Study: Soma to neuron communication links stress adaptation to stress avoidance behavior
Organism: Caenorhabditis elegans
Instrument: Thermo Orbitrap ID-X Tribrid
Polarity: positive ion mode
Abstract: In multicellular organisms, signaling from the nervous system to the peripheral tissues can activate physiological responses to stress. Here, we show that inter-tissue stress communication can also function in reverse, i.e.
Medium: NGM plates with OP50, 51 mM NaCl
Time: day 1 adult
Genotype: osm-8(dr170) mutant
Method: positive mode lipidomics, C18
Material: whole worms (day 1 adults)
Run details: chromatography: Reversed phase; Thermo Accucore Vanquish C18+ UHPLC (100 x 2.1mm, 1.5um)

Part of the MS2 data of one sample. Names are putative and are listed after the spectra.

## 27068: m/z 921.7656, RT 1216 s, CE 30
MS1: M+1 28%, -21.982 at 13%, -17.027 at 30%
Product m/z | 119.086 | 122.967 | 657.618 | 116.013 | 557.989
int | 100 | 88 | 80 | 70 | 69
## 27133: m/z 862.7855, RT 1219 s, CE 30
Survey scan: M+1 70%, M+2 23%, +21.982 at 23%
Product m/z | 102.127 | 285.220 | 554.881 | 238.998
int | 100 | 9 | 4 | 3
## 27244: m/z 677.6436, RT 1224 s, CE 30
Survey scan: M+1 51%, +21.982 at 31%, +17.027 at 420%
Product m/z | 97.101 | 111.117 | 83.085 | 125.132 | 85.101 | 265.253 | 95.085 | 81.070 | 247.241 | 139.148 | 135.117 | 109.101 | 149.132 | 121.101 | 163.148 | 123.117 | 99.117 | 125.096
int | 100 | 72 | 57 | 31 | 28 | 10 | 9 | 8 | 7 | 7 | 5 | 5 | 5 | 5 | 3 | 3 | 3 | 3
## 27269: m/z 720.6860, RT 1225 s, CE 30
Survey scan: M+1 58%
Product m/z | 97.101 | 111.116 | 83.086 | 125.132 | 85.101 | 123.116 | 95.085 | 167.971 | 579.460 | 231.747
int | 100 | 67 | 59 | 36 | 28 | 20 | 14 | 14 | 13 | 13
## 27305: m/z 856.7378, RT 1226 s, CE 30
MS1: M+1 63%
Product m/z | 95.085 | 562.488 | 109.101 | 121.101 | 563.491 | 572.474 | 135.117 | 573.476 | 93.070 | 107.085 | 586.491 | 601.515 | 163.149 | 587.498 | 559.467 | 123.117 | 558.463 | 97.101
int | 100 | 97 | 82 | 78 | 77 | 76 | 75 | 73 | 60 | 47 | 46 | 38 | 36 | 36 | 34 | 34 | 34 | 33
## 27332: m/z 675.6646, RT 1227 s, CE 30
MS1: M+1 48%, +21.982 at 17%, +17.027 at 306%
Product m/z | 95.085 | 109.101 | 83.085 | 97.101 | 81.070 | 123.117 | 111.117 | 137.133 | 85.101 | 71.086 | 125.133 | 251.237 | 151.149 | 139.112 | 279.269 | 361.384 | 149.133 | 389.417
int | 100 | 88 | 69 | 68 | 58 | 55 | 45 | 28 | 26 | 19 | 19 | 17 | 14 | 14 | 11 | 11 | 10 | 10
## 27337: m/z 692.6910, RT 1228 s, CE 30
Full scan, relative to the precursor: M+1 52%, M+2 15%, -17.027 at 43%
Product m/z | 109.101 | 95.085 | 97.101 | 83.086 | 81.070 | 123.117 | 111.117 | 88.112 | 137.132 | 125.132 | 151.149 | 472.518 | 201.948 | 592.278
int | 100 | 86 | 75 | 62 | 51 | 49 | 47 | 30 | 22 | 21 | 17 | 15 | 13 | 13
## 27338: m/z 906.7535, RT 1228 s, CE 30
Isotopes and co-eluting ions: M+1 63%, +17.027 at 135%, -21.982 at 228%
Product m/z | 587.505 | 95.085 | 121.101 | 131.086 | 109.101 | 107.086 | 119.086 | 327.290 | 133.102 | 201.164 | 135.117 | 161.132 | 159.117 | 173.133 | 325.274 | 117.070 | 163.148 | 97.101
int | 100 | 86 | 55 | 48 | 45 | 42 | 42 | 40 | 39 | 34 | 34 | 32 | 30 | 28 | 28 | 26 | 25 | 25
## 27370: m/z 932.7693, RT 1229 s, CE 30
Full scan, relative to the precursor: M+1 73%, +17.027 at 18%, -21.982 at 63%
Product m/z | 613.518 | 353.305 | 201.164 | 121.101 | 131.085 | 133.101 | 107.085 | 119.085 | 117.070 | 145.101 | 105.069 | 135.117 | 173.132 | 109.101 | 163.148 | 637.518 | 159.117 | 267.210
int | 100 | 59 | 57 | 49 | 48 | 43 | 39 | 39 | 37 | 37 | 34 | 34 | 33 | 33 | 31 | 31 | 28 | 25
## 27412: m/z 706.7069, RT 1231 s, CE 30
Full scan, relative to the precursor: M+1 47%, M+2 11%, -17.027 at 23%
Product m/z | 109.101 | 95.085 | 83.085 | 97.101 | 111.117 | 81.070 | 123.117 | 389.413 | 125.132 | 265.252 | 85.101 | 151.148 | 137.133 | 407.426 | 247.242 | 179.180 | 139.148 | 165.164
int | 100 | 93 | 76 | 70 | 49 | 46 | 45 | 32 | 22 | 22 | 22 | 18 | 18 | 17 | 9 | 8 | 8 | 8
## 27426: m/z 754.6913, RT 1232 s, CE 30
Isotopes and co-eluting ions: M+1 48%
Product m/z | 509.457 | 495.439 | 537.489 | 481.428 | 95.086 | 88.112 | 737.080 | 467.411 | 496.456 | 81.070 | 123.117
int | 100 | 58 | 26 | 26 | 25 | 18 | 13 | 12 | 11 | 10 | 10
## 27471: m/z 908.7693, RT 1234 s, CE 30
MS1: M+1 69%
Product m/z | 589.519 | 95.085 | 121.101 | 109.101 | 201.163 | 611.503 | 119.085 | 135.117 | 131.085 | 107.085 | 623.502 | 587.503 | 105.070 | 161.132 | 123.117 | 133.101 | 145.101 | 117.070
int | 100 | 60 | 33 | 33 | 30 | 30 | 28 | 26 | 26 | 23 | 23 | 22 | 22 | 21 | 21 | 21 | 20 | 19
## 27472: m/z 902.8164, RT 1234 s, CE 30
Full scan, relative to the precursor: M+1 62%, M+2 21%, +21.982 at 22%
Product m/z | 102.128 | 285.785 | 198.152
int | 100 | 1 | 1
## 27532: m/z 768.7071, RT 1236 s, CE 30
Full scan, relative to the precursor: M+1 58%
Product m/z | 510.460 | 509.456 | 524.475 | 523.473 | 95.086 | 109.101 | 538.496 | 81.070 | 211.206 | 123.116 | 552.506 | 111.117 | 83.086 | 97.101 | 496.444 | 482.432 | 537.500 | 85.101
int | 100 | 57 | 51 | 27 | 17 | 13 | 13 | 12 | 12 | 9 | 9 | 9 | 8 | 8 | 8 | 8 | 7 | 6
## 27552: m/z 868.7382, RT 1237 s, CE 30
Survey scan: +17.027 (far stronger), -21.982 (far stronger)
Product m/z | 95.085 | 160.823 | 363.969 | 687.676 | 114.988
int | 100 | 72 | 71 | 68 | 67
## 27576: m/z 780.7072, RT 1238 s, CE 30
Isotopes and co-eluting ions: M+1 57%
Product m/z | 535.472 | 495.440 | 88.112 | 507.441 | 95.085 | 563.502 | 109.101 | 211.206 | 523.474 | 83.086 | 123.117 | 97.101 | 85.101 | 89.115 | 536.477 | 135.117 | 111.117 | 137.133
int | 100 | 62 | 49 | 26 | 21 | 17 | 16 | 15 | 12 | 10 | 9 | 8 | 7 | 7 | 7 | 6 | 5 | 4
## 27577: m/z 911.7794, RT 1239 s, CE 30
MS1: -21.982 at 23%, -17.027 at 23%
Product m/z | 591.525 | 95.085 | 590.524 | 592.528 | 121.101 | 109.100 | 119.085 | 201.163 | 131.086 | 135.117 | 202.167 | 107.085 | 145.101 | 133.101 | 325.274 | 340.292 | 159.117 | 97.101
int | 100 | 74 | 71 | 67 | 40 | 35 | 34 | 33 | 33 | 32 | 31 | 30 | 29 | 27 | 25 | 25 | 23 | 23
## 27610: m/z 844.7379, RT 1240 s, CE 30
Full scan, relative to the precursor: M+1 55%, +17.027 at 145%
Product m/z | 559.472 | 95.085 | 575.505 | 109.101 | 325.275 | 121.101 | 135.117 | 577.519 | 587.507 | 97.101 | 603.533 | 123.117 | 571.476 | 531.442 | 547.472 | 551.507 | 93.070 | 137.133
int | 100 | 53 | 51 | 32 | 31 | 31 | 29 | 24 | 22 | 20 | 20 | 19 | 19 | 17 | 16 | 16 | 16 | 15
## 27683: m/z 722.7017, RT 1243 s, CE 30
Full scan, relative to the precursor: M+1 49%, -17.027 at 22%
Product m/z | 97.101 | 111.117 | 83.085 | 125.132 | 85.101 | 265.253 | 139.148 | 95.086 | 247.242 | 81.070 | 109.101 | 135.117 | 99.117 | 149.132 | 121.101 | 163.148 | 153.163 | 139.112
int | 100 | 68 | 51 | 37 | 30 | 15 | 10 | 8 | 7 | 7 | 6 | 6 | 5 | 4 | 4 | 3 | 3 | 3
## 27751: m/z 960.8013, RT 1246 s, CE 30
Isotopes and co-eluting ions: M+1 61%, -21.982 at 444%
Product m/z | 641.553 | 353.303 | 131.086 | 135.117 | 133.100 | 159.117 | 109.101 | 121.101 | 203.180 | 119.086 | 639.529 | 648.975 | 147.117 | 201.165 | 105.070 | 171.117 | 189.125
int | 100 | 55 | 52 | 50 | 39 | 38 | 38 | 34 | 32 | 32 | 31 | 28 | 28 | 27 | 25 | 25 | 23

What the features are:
27068 (921.7656): Composition C58H101N2O6+; not identified further. Another ion of the same compound would help confirm this.
Fragment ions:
- 657.618: C44H81O3+
- 119.086: C9H11+
27133 (862.7855): Composition C54H104NO6+; not identified further.
Fragment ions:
- 285.220: C20H29O+
27244 (677.6436): Ion formula probably C44H85O4+.
Fragment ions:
- 265.253: C18H33O+
- 247.241: C18H31+
- 149.132: C11H17+
- 139.148: C10H19+
- 135.117: C10H15+
- 125.132: C9H17+
- 121.101: C9H13+
- 111.117: C8H15+
- 109.101: C8H13+
- 97.101: C7H13+
- 95.085: C7H11+
- 85.101: C6H13+
- 83.085: C6H11+
- 81.070: C6H9+
27269 (720.6860): Composition C46H90NO4+; not identified further.
Fragment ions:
- 125.132: C9H17+
- 123.116: C9H15+
- 111.116: C8H15+
- 97.101: C7H13+
- 95.085: C7H11+
- 85.101: C6H13+
- 83.086: C6H11+
27305 (856.7378): Composition C54H98NO6+; not identified further.
Fragment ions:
- 573.476: C36H63NO4+•
- 563.491: C35H65NO4+•
- 558.463: C36H62O4+•
- 163.149: C12H19+
- 135.117: C10H15+
- 123.117: C9H15+
- 121.101: C9H13+
- 109.101: C8H13+
- 107.085: C8H11+
- 97.101: C7H13+
- 95.085: C7H11+
- 93.070: C7H9+
27332 (675.6646): Ion formula probably C45H87O3+. Another ion of the same compound would help confirm this.
Fragment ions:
- 279.269: C19H35O+
- 251.237: C17H31O+
- 151.149: C11H19+
- 149.133: C11H17+
- 139.112: C9H15O+
- 137.133: C10H17+
- 125.133: C9H17+
- 123.117: C9H15+
- 111.117: C8H15+
- 109.101: C8H13+
- 97.101: C7H13+
- 95.085: C7H11+
- 85.101: C6H13+
- 83.085: C6H11+
- 81.070: C6H9+
- 71.086: C5H11+
27337 (692.6910): Ion formula probably C45H90NO3+.
Fragment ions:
- 151.149: C11H19+
- 137.132: C10H17+
- 125.132: C9H17+
- 123.117: C9H15+
- 111.117: C8H15+
- 109.101: C8H13+
- 97.101: C7H13+
- 95.085: C7H11+
- 83.086: C6H11+
- 81.070: C6H9+
27338 (906.7535): Composition C58H100NO6+; not identified further.
Fragment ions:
- 587.505: C41H65NO+•
- 327.290: C20H39O3+
- 325.274: C20H37O3+
- 201.164: C15H21+
- 173.133: C13H17+
- 163.148: C12H19+
- 161.132: C12H17+
- 159.117: C12H15+
- 135.117: C10H15+
- 133.102: C10H13+
- 131.086: C10H11+
- 121.101: C9H13+
- 119.086: C9H11+
- 117.070: C9H9+
- 109.101: C8H13+
- 107.086: C8H11+
- 97.101: C7H13+
- 95.085: C7H11+
27370 (932.7693): triacylglycerol; TG 57:9; C60H98O6; [M+NH4]+. Sum composition; the individual chains are not resolved.
Fragment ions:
- 637.518: C42H69O4+
- 613.518: C40H69O4+
- 353.305: C22H41O3+
- 267.210: C20H27+
- 201.164: C15H21+
- 173.132: C13H17+
- 163.148: C12H19+
- 159.117: C12H15+
- 145.101: C11H13+
- 135.117: C10H15+
- 133.101: C10H13+
- 131.085: C10H11+
- 121.101: C9H13+
- 119.085: C9H11+
- 117.070: C9H9+
- 109.101: C8H13+
- 107.085: C8H11+
- 105.069: C8H9+
27412 (706.7069): C46H92NO3+; most likely C46H88O3 as [M+NH4]+. No structure assigned.
Fragment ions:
- 389.413: C28H53+
- 265.252: C18H33O+
- 247.242: C18H31+
- 179.180: C13H23+
- 165.164: C12H21+
- 151.148: C11H19+
- 139.148: C10H19+
- 137.133: C10H17+
- 125.132: C9H17+
- 123.117: C9H15+
- 111.117: C8H15+
- 109.101: C8H13+
- 97.101: C7H13+
- 95.085: C7H11+
- 85.101: C6H13+
- 83.085: C6H11+
- 81.070: C6H9+
27426 (754.6913): Composition C46H92NO6+; not identified further.
Fragment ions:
- 509.457: C32H61O4+
- 495.439: C31H59O4+
- 123.117: C9H15+
- 95.086: C7H11+
- 81.070: C6H9+
27471 (908.7693): Level 3: TG 55:7 | C58H98O6 | [M+NH4]+. Sum composition; the individual chains are not resolved.
Fragment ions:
- 623.502: C41H67O4+
- 611.503: C40H67O4+
- 589.519: C38H69O4+
- 587.503: C38H67O4+
- 201.163: C15H21+
- 161.132: C12H17+
- 145.101: C11H13+
- 135.117: C10H15+
- 133.101: C10H13+
- 131.085: C10H11+
- 123.117: C9H15+
- 121.101: C9H13+
- 119.085: C9H11+
- 117.070: C9H9+
- 109.101: C8H13+
- 107.085: C8H11+
- 105.070: C8H9+
- 95.085: C7H11+
27472 (902.8164): Composition C57H108NO6+; not identified further.
27532 (768.7071): triacylglycerol; TG 44:0; C47H90O6; [M+NH4]+.
Fragment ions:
- 509.456: C32H61O4+
- 123.116: C9H15+
- 111.117: C8H15+
- 109.101: C8H13+
- 97.101: C7H13+
- 95.086: C7H11+
- 85.101: C6H13+
- 83.086: C6H11+
- 81.070: C6H9+
27552 (868.7382): Not annotated.
27576 (780.7072): Composition C48H94NO6+; not identified further. Likely class: Glycerolipids.
Fragment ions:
- 563.502: C36H67O4+
- 535.472: C34H63O4+
- 507.441: C32H59O4+
- 495.440: C31H59O4+
- 211.206: C14H27O+
- 137.133: C10H17+
- 135.117: C10H15+
- 123.117: C9H15+
- 111.117: C8H15+
- 109.101: C8H13+
- 97.101: C7H13+
- 95.085: C7H11+
- 85.101: C6H13+
- 83.086: C6H11+
27577 (911.7794): Composition C57H103N2O6+; not identified further. Another ion of the same compound would help confirm this.
Fragment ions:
- 592.528: C37H70NO4+
- 591.525: C40H67N2O+
- 325.274: C20H37O3+
- 201.163: C15H21+
- 159.117: C12H15+
- 145.101: C11H13+
- 135.117: C10H15+
- 133.101: C10H13+
- 131.086: C10H11+
- 121.101: C9H13+
- 119.085: C9H11+
- 109.100: C8H13+
- 107.085: C8H11+
- 97.101: C7H13+
- 95.085: C7H11+
27610 (844.7379): Composition C53H98NO6+; not identified further.
Fragment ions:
- 603.533: C39H71O4+
- 577.519: C37H69O4+
- 559.472: C36H63O4+
- 551.507: C38H65NO+•
- 547.472: C35H63O4+
- 325.275: C23H35N+•
- 137.133: C10H17+
- 135.117: C10H15+
- 123.117: C9H15+
- 121.101: C9H13+
- 109.101: C8H13+
- 97.101: C7H13+
- 95.085: C7H11+
- 93.070: C7H9+
27683 (722.7017): Ion formula probably C46H92NO4+.
Fragment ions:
- 265.253: C18H33O+
- 247.242: C18H31+
- 149.132: C11H17+
- 139.148: C10H19+
- 135.117: C10H15+
- 125.132: C9H17+
- 121.101: C9H13+
- 111.117: C8H15+
- 109.101: C8H13+
- 99.117: C7H15+
- 97.101: C7H13+
- 95.086: C7H11+
- 85.101: C6H13+
- 83.085: C6H11+
- 81.070: C6H9+
27751 (960.8013): Composition C62H106NO6+; not identified further.
Fragment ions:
- 641.553: C45H71NO+•
- 353.303: C22H41O3+
- 203.180: C15H23+
- 171.117: C13H15+
- 159.117: C12H15+
- 147.117: C11H15+
- 135.117: C10H15+
- 133.100: C10H13+
- 131.086: C10H11+
- 121.101: C9H13+
- 119.086: C9H11+
- 109.101: C8H13+
- 105.070: C8H9+
